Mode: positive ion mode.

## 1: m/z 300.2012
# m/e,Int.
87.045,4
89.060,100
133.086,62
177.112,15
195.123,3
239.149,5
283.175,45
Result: Main product ions: 239.149 C10H23O6+, 133.086 C6H13O3+, 89.060 C4H9O2+, 87.045 C4H7O2+. [M+NH4]+ of C12H26O7: Hexaethylene glycol, OCCOCCOCCOCCOCCOCCO. RT 2.4 min.
Chance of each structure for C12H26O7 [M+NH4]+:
  Hexaethylene glycol, OCCOCCOCCOCCOCCOCCO, p=0.95
  something else, p=0.05

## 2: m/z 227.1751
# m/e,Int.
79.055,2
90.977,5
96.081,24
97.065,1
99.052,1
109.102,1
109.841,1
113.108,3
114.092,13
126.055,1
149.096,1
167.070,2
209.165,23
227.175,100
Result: Ion formula C12H23N2O2+; adduct and structure open. RT 2.5 min.

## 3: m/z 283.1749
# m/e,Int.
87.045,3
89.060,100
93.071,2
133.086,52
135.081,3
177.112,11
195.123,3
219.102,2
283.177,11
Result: Putatively Hexaethylene glycol (C12H26O7, [M+H]+): OCCOCCOCCOCCOCCOCCO. RT 2.6 min.

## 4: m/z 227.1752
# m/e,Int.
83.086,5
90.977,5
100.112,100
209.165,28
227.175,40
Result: Ion formula C12H23N2O2+; adduct and structure open. RT 2.9 min.

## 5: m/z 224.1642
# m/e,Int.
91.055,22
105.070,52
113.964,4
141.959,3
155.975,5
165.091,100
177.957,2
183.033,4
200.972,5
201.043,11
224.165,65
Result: Ion formula C13H22NO2+; adduct and structure open. RT 2.9 min.

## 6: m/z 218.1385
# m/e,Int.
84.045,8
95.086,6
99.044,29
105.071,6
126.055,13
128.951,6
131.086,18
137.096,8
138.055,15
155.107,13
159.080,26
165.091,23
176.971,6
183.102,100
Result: Ion formula C10H20NO4+; adduct and structure open. RT 2.9 min.

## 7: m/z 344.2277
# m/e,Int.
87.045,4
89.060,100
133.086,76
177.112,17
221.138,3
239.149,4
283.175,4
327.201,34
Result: [M+NH4]+ of C14H30O8: heptaethylene glycol, OCCOCCOCCOCCOCCOCCOCCO. Class: Organooxygen compounds. RT 3.1 min.
Chance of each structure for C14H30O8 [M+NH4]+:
  heptaethylene glycol, OCCOCCOCCOCCOCCOCCOCCO, p=0.96
  something else, p=0.04

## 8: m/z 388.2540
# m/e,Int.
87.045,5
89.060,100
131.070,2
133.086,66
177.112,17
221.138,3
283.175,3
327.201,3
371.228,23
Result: Assigned ions: 177.112 C8H17O4+, 133.086 C6H13O3+, 89.060 C4H9O2+, 87.045 C4H7O2+. [M+NH4]+ of C16H34O9: Octaethylene glycol, OCCOCCOCCOCCOCCOCCOCCOCCO. RT 3.5 min.
Chance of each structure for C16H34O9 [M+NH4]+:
  Octaethylene glycol, OCCOCCOCCOCCOCCOCCOCCOCCO, p=0.91
  something else, p=0.09

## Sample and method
MS platform: Q Exactive
Run type: blank
Dataset: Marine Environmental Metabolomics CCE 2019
